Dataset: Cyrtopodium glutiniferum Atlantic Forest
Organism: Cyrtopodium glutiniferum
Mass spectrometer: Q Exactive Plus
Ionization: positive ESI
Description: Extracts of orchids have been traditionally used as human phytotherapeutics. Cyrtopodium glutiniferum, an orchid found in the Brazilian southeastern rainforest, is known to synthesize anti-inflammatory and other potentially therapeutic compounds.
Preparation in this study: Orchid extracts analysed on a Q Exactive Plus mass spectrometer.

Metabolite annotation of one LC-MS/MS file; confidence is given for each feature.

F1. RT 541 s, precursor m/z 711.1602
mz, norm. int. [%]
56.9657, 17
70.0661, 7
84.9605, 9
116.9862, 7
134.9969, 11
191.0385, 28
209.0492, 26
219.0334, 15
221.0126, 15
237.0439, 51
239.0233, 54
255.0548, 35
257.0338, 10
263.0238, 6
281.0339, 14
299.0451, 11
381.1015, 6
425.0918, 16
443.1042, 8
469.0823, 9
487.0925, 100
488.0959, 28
No confident match or formula.

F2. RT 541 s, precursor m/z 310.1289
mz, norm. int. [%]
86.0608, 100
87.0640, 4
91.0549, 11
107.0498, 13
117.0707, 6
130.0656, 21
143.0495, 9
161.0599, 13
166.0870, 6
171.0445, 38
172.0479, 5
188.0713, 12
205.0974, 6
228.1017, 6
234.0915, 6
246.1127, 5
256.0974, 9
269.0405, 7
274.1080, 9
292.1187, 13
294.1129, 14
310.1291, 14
C15H20NO6+; most likely C15H19NO6 as [M+H]+. No structure assigned. Estimated probability 0.98.
Peak assignments: 310.1291 = precursor; 292.1187 = C15H18NO5+ (H2O lost); 274.1080 = C15H16NO4+ (2 H2O lost); 256.0974 = C15H14NO3+ (3 H2O lost); 188.0713 = C11H10NO2+; 166.0870 = C9H12NO2+; 161.0599 = C10H9O2+; 143.0495 = C10H7O+; 130.0656 = C9H8N+; 117.0707 = C9H9+; 107.0498 = C7H7O+; 91.0549 = C7H7+; 86.0608 = C4H8NO+

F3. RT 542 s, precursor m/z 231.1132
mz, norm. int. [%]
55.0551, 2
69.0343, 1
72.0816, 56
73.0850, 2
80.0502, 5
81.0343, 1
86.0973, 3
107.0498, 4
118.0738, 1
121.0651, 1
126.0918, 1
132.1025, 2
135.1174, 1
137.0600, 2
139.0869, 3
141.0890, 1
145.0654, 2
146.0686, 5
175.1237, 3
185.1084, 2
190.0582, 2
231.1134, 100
Ion formula C13H15N2O2+; adduct and structure open. Estimated probability 0.96.
Peak assignments: 231.1134 = precursor; 175.1237 = C11H15N2+ (C2O2 lost); 145.0654 = C10H9O+ (C3H6N2O lost); 139.0869 = C7H11N2O+ (C6H4O lost); 107.0498 = C7H7O+; 80.0502 = C5H6N+; 72.0816 = C4H10N+

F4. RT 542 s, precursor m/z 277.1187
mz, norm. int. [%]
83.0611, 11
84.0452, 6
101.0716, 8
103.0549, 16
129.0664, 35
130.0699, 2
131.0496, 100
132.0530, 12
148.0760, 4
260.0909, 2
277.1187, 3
C14H17N2O4+; most likely C14H16N2O4 as [M+H]+. No structure assigned. Likely class: Carboxylic acids and derivatives. Estimated probability 0.96.
Structure candidates for C14H16N2O4 [M+H]+, most likely first: 0.20 NC(=O)CCC(NC(=O)C=Cc1ccccc1)C(=O)O (in silico); 0.80 not listed
Peak assignments: 277.1187 = precursor; 148.0760 = C9H10NO+; 131.0496 = C9H7O+; 129.0664 = C5H9N2O2+; 103.0549 = C8H7+; 101.0716 = C4H9N2O+; 84.0452 = C4H6NO+; 83.0611 = C4H7N2+

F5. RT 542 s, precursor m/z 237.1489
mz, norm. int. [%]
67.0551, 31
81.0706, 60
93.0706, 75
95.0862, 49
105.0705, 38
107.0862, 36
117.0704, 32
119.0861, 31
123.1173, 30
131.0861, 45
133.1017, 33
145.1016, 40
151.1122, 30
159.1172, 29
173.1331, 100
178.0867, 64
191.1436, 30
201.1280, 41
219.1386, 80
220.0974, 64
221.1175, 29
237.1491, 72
C14H21O3+; most likely C14H20O3 as [M+H]+. No structure assigned. Estimated probability 0.83.
Peak assignments: 237.1491 = precursor; 221.1175 = C13H17O3+ (CH4 lost); 219.1386 = C14H19O2+ (H2O lost); 201.1280 = C14H17O+ (2 H2O lost); 191.1436 = C13H19O+ (CH2O2 lost); 173.1331 = C13H17+ (CH2O2 + H2O lost); 159.1172 = C12H15+ (C2H6O3 lost); 151.1122 = C10H15O+ (C4H6O2 lost); 145.1016 = C11H13+ (C3H8O3 lost); 133.1017 = C10H13+; 131.0861 = C10H11+; 123.1173 = C9H15+; 119.0861 = C9H11+; 117.0704 = C9H9+; 107.0862 = C8H11+; 105.0705 = C8H9+; 95.0862 = C7H11+; 93.0706 = C7H9+; 81.0706 = C6H9+; 67.0551 = C5H7+

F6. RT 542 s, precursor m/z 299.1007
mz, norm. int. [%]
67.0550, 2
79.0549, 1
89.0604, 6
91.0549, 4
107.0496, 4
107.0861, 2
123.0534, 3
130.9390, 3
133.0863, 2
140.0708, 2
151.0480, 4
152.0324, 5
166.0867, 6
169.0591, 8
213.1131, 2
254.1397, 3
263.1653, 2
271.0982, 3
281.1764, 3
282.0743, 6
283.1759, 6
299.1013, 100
Ion formula C14H16N2NaO4+; adduct and structure open. Another ion of the same compound would help confirm this. Estimated probability 0.93.
Peak assignments: 299.1013 = precursor; 282.0743 = C14H13NNaO4+ (NH3 lost); 213.1131 = C12H16NNaO+•; 169.0591 = C5H10N2NaO3+; 166.0867 = C9H12NO2+; 152.0324 = C5H7NNaO3+; 151.0480 = C5H8N2NaO2+; 140.0708 = C7H10NO2+; 123.0534 = C4H8N2NaO+; 107.0861 = C8H11+; 107.0496 = C7H7O+; 91.0549 = C7H7+; 79.0549 = C6H7+; 67.0550 = C5H7+

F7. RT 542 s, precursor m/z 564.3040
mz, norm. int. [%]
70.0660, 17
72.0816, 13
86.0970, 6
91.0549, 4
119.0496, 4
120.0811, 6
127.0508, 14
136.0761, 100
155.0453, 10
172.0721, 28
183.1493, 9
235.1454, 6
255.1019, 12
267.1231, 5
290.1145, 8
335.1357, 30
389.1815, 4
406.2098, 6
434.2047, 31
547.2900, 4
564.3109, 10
C27H42N5O8+; most likely C27H41N5O8 as [M+H]+. No structure assigned. Likely class: Polypeptides. Estimated probability 0.93.
Peak assignments: 564.3109 = precursor; 434.2047 = C20H28N5O6+; 406.2098 = C19H28N5O5+; 290.1145 = C14H16N3O4+; 255.1019 = C14H13N3O2+•; 235.1454 = C13H19N2O2+; 172.0721 = C6H10N3O3+; 155.0453 = C6H7N2O3+; 136.0761 = C8H10NO+; 127.0508 = C5H7N2O2+; 120.0811 = C8H10N+; 119.0496 = C8H7O+; 86.0970 = C5H12N+; 72.0816 = C4H10N+; 70.0660 = C4H8N+

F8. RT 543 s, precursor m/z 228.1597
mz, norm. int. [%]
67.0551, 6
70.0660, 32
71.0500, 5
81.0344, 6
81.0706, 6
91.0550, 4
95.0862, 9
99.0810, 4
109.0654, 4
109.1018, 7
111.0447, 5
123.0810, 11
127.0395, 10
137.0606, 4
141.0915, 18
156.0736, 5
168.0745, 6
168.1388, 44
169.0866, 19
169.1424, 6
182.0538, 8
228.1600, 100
Ion formula C12H22NO3+; adduct and structure open. Estimated probability 1.00.
Peak assignments: 228.1600 = precursor; 169.0866 = C9H13O3+ (C3H9N lost); 168.1388 = C10H18NO+ (C2H4O2 lost); 141.0915 = C8H13O2+ (C4H9NO lost); 127.0395 = C6H7O3+; 123.0810 = C8H11O+; 111.0447 = C6H7O2+; 109.1018 = C8H13+; 109.0654 = C7H9O+; 99.0810 = C6H11O+; 95.0862 = C7H11+; 91.0550 = C7H7+; 81.0706 = C6H9+; 81.0344 = C5H5O+; 71.0500 = C4H7O+; 67.0551 = C5H7+

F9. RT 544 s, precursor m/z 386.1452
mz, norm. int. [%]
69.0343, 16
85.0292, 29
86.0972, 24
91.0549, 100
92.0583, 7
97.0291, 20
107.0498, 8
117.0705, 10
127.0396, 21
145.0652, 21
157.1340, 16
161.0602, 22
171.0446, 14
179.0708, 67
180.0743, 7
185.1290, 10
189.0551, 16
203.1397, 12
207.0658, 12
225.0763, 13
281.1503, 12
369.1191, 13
Ion formula C17H24NO9+; adduct and structure open. Estimated probability 0.98.
Peak assignments: 369.1191 = C17H21O9+ (NH3 lost); 225.0763 = C11H13O5+; 207.0658 = C11H11O4+; 189.0551 = C11H9O3+; 179.0708 = C10H11O3+; 171.0446 = C11H7O2+; 161.0602 = C10H9O2+; 145.0652 = C10H9O+; 127.0396 = C6H7O3+; 117.0705 = C9H9+; 107.0498 = C7H7O+; 97.0291 = C5H5O2+; 91.0549 = C7H7+; 85.0292 = C4H5O2+; 69.0343 = C4H5O+

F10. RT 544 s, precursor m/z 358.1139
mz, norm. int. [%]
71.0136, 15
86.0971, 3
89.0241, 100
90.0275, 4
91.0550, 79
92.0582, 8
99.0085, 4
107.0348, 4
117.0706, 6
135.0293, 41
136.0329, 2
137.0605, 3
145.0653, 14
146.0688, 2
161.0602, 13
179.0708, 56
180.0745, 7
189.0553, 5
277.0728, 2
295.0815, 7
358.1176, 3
Ion formula C15H20NO9+; adduct and structure open. Estimated probability 0.98.
Peak assignments: 358.1176 = precursor; 189.0553 = C11H9O3+; 179.0708 = C10H11O3+; 161.0602 = C10H9O2+; 145.0653 = C10H9O+; 135.0293 = C4H7O5+; 117.0706 = C9H9+; 91.0550 = C7H7+; 89.0241 = C3H5O3+; 71.0136 = C3H3O2+

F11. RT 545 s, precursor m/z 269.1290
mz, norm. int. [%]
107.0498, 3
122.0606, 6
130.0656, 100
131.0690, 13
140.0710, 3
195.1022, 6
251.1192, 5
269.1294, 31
C16H17N2O2+; most likely C16H16N2O2 as [M+H]+. No structure assigned. Likely class: Indoles and derivatives. Estimated probability 0.97.
Peak assignments: 269.1294 = precursor; 251.1192 = C16H15N2O+ (H2O lost); 130.0656 = C9H8N+; 122.0606 = C7H8NO+

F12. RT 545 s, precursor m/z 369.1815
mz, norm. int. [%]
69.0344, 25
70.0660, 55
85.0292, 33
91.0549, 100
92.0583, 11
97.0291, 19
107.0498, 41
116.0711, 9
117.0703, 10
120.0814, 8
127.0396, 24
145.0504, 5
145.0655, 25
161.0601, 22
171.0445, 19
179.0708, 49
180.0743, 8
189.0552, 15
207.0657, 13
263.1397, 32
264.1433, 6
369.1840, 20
C21H25N2O4+; most likely C21H24N2O4 as [M+H]+. No structure assigned. Likely class: Carboxylic acids and derivatives. Estimated probability 0.96.
Peak assignments: 369.1840 = precursor; 263.1397 = C14H19N2O3+; 207.0657 = C11H11O4+; 189.0552 = C11H9O3+; 179.0708 = C10H11O3+; 171.0445 = C11H7O2+; 161.0601 = C10H9O2+; 145.0655 = C10H9O+; 145.0504 = C6H9O4+; 127.0396 = C6H7O3+; 120.0814 = C8H10N+; 117.0703 = C9H9+; 116.0711 = C5H10NO2+; 107.0498 = C7H7O+; 97.0291 = C5H5O2+; 91.0549 = C7H7+; 85.0292 = C4H5O2+; 70.0660 = C4H8N+; 69.0344 = C4H5O+

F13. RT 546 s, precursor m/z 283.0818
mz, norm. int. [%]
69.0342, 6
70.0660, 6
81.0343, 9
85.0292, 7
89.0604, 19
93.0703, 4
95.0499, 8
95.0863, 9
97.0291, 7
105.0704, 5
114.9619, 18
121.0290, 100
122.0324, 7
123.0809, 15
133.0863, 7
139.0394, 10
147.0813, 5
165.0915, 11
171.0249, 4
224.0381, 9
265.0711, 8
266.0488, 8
Ion formula C13H15O7+; adduct and structure open. Estimated probability 0.99.
Peak assignments: 165.0915 = C10H13O2+; 147.0813 = C10H11O+; 139.0394 = C7H7O3+; 123.0809 = C8H11O+; 121.0290 = C7H5O2+; 105.0704 = C8H9+; 97.0291 = C5H5O2+; 95.0863 = C7H11+; 95.0499 = C6H7O+; 93.0703 = C7H9+; 89.0604 = C4H9O2+; 85.0292 = C4H5O2+; 81.0343 = C5H5O+; 69.0342 = C4H5O+

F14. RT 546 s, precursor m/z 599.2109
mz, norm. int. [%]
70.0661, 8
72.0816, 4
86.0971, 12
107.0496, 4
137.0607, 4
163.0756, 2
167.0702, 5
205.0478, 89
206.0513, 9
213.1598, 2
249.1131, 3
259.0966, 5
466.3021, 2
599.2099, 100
No annotation.

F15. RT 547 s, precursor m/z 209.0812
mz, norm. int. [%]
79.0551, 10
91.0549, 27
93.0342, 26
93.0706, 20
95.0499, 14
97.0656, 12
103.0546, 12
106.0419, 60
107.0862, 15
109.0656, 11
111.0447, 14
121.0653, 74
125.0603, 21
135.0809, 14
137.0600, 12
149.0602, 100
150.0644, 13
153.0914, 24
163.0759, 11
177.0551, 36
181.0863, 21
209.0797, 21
Ion formula C11H13O4+; adduct and structure open. May be an in-source fragment. Estimated probability 1.00.
Peak assignments: 209.0797 = precursor; 181.0863 = C10H13O3+ (CO lost); 177.0551 = C10H9O3+ (CH4O lost); 163.0759 = C10H11O2+ (CH2O2 lost); 153.0914 = C9H13O2+ (C2O2 lost); 149.0602 = C9H9O2+ (C2H4O2 lost); 137.0600 = C8H9O2+ (C3H4O2 lost); 135.0809 = C9H11O+ (C2H2O3 lost); 125.0603 = C7H9O2+ (C4H4O2 lost); 121.0653 = C8H9O+ (C3H4O3 lost); 111.0447 = C6H7O2+ (C5H6O2 lost); 109.0656 = C7H9O+; 107.0862 = C8H11+; 106.0419 = C7H6O+•; 103.0546 = C8H7+; 97.0656 = C6H9O+; 95.0499 = C6H7O+; 93.0706 = C7H9+; 93.0342 = C6H5O+; 91.0549 = C7H7+; 79.0551 = C6H7+

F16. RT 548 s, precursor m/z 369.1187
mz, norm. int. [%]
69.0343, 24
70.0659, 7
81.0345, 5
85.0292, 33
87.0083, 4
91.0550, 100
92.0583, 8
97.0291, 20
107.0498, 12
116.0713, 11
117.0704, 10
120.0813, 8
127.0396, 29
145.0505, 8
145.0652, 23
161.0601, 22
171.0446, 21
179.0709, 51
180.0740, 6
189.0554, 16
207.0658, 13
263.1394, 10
Ion formula C17H21O9+; adduct and structure open. Estimated probability 0.99.
Peak assignments: 207.0658 = C11H11O4+; 189.0554 = C11H9O3+; 179.0709 = C10H11O3+; 171.0446 = C11H7O2+; 161.0601 = C10H9O2+; 145.0652 = C10H9O+; 145.0505 = C6H9O4+; 127.0396 = C6H7O3+; 117.0704 = C9H9+; 107.0498 = C7H7O+; 97.0291 = C5H5O2+; 91.0550 = C7H7+; 87.0083 = C3H3O3+; 85.0292 = C4H5O2+; 81.0345 = C5H5O+; 69.0343 = C4H5O+

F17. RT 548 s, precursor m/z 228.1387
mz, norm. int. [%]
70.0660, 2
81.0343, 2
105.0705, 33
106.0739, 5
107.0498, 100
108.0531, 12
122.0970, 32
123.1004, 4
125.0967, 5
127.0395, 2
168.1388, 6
C15H18NO+; most likely C15H17NO as [M+H]+. No structure assigned. Likely class: Phenols. Estimated probability 1.00.
Structure candidates for C15H17NO [M+H]+, most likely first: 0.34 4-[(2-phenylethylamino)methyl]phenol, Oc1ccc(CNCCc2ccccc2)cc1; 0.06 2-[(2-phenylethylamino)methyl]phenol, Oc1ccccc1CNCCc1ccccc1; 0.60 not listed
Peak assignments: 125.0967 = C8H13O+; 122.0970 = C8H12N+; 107.0498 = C7H7O+; 105.0705 = C8H9+

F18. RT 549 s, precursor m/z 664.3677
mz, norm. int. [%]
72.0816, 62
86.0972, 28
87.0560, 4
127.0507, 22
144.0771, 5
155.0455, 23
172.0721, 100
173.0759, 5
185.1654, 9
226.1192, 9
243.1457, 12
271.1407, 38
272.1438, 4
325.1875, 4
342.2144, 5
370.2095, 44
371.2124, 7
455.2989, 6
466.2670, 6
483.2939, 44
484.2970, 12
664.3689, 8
C31H50N7O9+; most likely C31H49N7O9 as [M+H]+. No structure assigned. Likely class: Carboxylic acids and derivatives. Estimated probability 0.98.
Peak assignments: 664.3689 = precursor; 483.2939 = C22H39N6O6+; 325.1875 = C14H29O8+; 243.1457 = C10H19N4O3+; 226.1192 = C10H16N3O3+; 185.1654 = C10H21N2O+; 172.0721 = C6H10N3O3+; 155.0455 = C6H7N2O3+; 144.0771 = C5H10N3O2+; 127.0507 = C5H7N2O2+; 87.0560 = C3H7N2O+; 86.0972 = C5H12N+; 72.0816 = C4H10N+

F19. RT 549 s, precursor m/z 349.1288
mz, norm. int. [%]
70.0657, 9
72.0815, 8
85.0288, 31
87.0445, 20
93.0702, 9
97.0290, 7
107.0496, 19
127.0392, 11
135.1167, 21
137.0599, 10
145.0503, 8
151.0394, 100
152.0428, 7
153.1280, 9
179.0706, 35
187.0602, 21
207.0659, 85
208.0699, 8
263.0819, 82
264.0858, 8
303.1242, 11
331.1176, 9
C18H21O7+; most likely C18H20O7 as [M+H]+. No structure assigned. Estimated probability 0.95.
Structure candidates for C18H20O7 [M+H]+, most likely first: 0.10 COc1cc(C(=O)C(CO)c2cc(OC)c(O)c(OC)c2)ccc1O; 0.90 not listed
Peak assignments: 303.1242 = C17H19O5+ (CH2O2 lost); 207.0659 = C11H11O4+; 187.0602 = C8H11O5+; 179.0706 = C10H11O3+; 153.1280 = C10H17O+; 151.0394 = C8H7O3+; 145.0503 = C6H9O4+; 137.0599 = C8H9O2+; 135.1167 = C10H15+; 127.0392 = C6H7O3+; 107.0496 = C7H7O+; 97.0290 = C5H5O2+; 93.0702 = C7H9+; 87.0445 = C4H7O2+; 85.0288 = C4H5O2+

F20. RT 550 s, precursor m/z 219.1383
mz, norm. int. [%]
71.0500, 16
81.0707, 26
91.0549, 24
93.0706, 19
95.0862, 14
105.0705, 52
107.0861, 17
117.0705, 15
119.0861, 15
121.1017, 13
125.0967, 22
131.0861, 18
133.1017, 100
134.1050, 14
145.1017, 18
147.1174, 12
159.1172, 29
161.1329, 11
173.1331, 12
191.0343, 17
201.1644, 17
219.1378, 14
Ion formula C14H19O2+; adduct and structure open. Estimated probability 1.00.
Peak assignments: 219.1378 = precursor; 173.1331 = C13H17+ (CH2O2 lost); 161.1329 = C12H17+ (C2H2O2 lost); 159.1172 = C12H15+ (C2H4O2 lost); 147.1174 = C11H15+ (C3H4O2 lost); 145.1017 = C11H13+ (C3H6O2 lost); 133.1017 = C10H13+ (C4H6O2 lost); 131.0861 = C10H11+ (C4H8O2 lost); 125.0967 = C8H13O+ (C6H6O lost); 121.1017 = C9H13+ (C5H6O2 lost); 119.0861 = C9H11+; 117.0705 = C9H9+; 107.0861 = C8H11+; 105.0705 = C8H9+; 95.0862 = C7H11+; 93.0706 = C7H9+; 91.0549 = C7H7+; 81.0707 = C6H9+; 71.0500 = C4H7O+
